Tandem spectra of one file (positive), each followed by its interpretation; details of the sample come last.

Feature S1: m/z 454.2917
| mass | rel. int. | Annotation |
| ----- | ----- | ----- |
| 84.080 | 15 | C5H10N+ |
| 85.116 | 13 |  |
| 107.080 | 11 |  |
| 123.113 | 14 |  |
| 165.028 | 14 |  |
| 185.078 | 13 |  |
| 197.921 | 11 |  |
| 239.238 | 24 | C16H31O+ |
| 248.799 | 12 |  |
| 257.243 | 14 |  |
| 260.171 | 13 |  |
| 282.288 | 11 |  |
| 313.273 | 100 | C19H37O3+ |
| 314.278 | 16 |  |
| 315.269 | 11 |  |
| 360.232 | 12 |  |
| 361.233 | 12 |  |
| 374.220 | 13 |  |
Interpretation: lysophosphatidylethanolamine; LPE 16:0; C21H44NO7P; [M+H]+. Retention time: 6.6 min.

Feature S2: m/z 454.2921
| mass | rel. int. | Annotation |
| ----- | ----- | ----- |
| 98.891 | 7 |  |
| 98.982 | 11 |  |
| 115.111 | 8 | C7H15O+ |
| 125.133 | 7 | C9H17+ |
| 140.064 | 9 |  |
| 173.013 | 7 |  |
| 184.071 | 8 |  |
| 237.216 | 9 |  |
| 257.260 | 8 |  |
| 258.151 | 10 |  |
| 282.276 | 26 | C18H36NO+ |
| 283.277 | 13 |  |
| 313.272 | 100 | C19H37O3+ |
| 314.274 | 39 |  |
| 314.328 | 7 |  |
| 315.275 | 7 |  |
| 334.309 | 9 |  |
| 393.232 | 7 |  |
Interpretation: Composition C21H45NO7P+; not identified further. Likely class: Glycerophospholipids. Retention time: 6.7 min.

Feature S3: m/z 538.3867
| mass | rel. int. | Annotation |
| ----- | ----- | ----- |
| 89.038 | 10 | C7H5+ |
| 95.081 | 10 |  |
| 98.104 | 10 |  |
| 146.996 | 9 |  |
| 184.066 | 14 |  |
| 184.100 | 10 |  |
| 225.076 | 11 |  |
| 264.273 | 10 |  |
| 284.279 | 10 |  |
| 341.327 | 15 |  |
| 366.385 | 14 |  |
| 369.291 | 10 |  |
| 397.364 | 100 | C25H49O3+ |
| 397.415 | 11 |  |
| 397.467 | 12 |  |
| 398.370 | 28 |  |
| 398.414 | 10 |  |
| 399.371 | 15 |  |
Interpretation: Lipid: LPE 22:0 (C27H56NO7P, [M+H]+). Retention time: 8.7 min.

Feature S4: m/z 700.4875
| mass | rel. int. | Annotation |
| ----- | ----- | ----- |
| 127.136 | 6 |  |
| 164.002 | 7 |  |
| 183.987 | 6 |  |
| 184.071 | 100 |  |
| 194.997 | 6 |  |
| 283.224 | 6 | C17H31O3+ |
| 359.161 | 6 |  |
| 460.267 | 6 |  |
| 509.452 | 7 | C32H61O4+ |
| 516.900 | 7 |  |
| 523.475 | 8 |  |
| 524.471 | 11 |  |
| 525.479 | 15 |  |
| 526.483 | 6 |  |
| 559.477 | 7 |  |
| 563.505 | 10 | C36H67O4+ |
| 605.553 | 9 |  |
| 700.479 | 6 |  |
Interpretation: phosphatidylcholine; PC 30:3; C38H70NO8P; [M+H]+. Retention time: 8.8 min.

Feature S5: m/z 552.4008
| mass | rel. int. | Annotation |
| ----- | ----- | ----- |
| 84.078 | 13 |  |
| 98.100 | 10 |  |
| 126.031 | 12 | C2H9NO3P+ |
| 132.042 | 12 |  |
| 170.027 | 11 |  |
| 242.279 | 10 |  |
| 264.265 | 10 |  |
| 283.143 | 12 | C15H24O3P+ |
| 288.230 | 10 | C19H30NO+ |
| 324.359 | 11 | C22H46N+ |
| 373.370 | 11 |  |
| 380.386 | 47 | C25H50NO+ |
| 381.394 | 14 |  |
| 411.380 | 100 | C26H51O3+ |
| 412.382 | 39 |  |
| 413.391 | 17 |  |
| 513.389 | 12 | C26H58O7P+ (loss of C2HN) |
| 550.622 | 24 |  |
Interpretation: Best ion formula, uncertain: C28H59NO7P+. Likely class: Glycerophospholipids. Retention time: 9.4 min.

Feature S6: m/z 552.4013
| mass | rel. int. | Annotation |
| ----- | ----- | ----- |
| 81.065 | 16 |  |
| 83.056 | 18 |  |
| 98.981 | 14 |  |
| 102.052 | 15 |  |
| 135.114 | 16 |  |
| 184.067 | 14 |  |
| 209.090 | 14 |  |
| 212.255 | 13 |  |
| 216.055 | 14 |  |
| 257.245 | 14 | C16H33O2+ |
| 259.098 | 14 |  |
| 406.110 | 13 |  |
| 411.380 | 100 | C26H51O3+ |
| 412.389 | 14 |  |
| 453.325 | 16 |  |
| 550.482 | 18 |  |
| 550.528 | 13 |  |
| 550.629 | 21 |  |
Interpretation: Lipid: LPE 23:0 (C28H58NO7P, [M+H]+). The spectrum gives chain length, not branching or attachment site. Retention time: 9.4 min.

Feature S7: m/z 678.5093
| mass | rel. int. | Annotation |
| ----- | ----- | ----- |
| 95.081 | 18 |  |
| 123.107 | 12 |  |
| 137.130 | 18 |  |
| 159.079 | 17 | C11H11O+ |
| 171.082 | 11 |  |
| 268.266 | 21 |  |
| 319.154 | 12 | C18H23O5+ |
| 439.205 | 12 |  |
| 495.263 | 17 |  |
| 509.181 | 22 |  |
| 535.469 | 15 | C34H63O4+ |
| 537.487 | 100 | C34H65O4+ |
| 538.490 | 43 |  |
| 551.333 | 20 |  |
| 607.389 | 22 |  |
| 658.637 | 11 |  |
| 663.454 | 14 |  |
| 675.645 | 12 |  |
Interpretation: PE 31:0, C36H72NO8P, [M+H]+; phosphatidylethanolamine by its class-specific fragments. Retention time: 9.8 min.

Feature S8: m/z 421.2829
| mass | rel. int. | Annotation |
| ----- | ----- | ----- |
| 149.018 | 4 |  |
| 224.091 | 4 |  |
| 244.177 | 3 |  |
| 251.079 | 100 | C15H11N2O2+ |
| 252.081 | 29 |  |
| 292.134 | 3 |  |
| 308.151 | 8 |  |
| 309.153 | 7 |  |
| 350.199 | 16 |  |
| 351.206 | 10 | C22H27N2O2+ (loss of C5H10) |
| 421.283 | 4 | C27H37N2O2+ (precursor) |
Interpretation: C27H37N2O2+; most likely C27H36N2O2 as [M+H]+. No structure assigned. Likely class: Anthracenes. Retention time: 10.4 min.
Candidates for C27H36N2O2 [M+H]+, with the chance of each: CCCCCCCCNc1ccc(NCCCCC)c2c1C(=O)c1ccccc1C2=O (in silico) (12%); 1-(2-ethylhexylamino)-4-(pentylamino)anthracene-9,10-dione, CCCCCNc1ccc(NCC(CC)CCCC)c2c1C(=O)c1ccccc1C2=O (9%); something else (79%)

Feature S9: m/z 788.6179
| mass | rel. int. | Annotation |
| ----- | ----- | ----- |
| 86.095 | 7 | C5H12N+ |
| 107.079 | 4 |  |
| 110.067 | 5 |  |
| 124.080 | 4 |  |
| 153.121 | 4 |  |
| 164.007 | 8 |  |
| 175.129 | 5 |  |
| 177.108 | 5 |  |
| 184.072 | 100 |  |
| 185.076 | 13 |  |
| 261.115 | 5 |  |
| 558.488 | 4 |  |
| 603.523 | 5 |  |
| 666.490 | 5 |  |
| 729.594 | 4 |  |
| 785.601 | 5 |  |
| 786.612 | 8 |  |
| 788.624 | 15 |  |
Interpretation: Level 3: PC 36:1 | C44H86NO8P | [M+H]+. Retention time: 11.3 min.

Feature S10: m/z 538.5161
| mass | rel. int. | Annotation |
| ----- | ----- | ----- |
| 107.960 | 6 |  |
| 111.116 | 5 | C8H15+ |
| 163.001 | 6 |  |
| 179.849 | 6 |  |
| 226.806 | 6 |  |
| 252.266 | 11 | C17H34N+ |
| 252.313 | 5 |  |
| 256.260 | 8 |  |
| 257.257 | 9 |  |
| 264.229 | 6 |  |
| 264.265 | 100 |  |
| 265.268 | 38 |  |
| 282.275 | 44 |  |
| 283.286 | 8 |  |
| 336.367 | 7 |  |
| 424.413 | 6 | C27H54NO2+ |
| 495.445 | 6 |  |
| 520.507 | 8 | C34H66NO2+ (loss of H2O) |
Interpretation: Head-group and chain ions give ceramide: Cer 18:1;O2/16:0, C34H67NO3, [M+H]+. Retention time: 12.6 min.

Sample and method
Source given for the study: Homo sapiens
Instrument: maXis
Preparation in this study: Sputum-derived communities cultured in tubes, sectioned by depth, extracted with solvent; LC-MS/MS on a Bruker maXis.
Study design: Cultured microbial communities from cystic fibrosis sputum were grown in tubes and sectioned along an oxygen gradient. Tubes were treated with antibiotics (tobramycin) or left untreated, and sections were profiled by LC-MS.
Material: sputum culture section
Study: 3D WinCF Tubes
Tags: cystic fibrosis
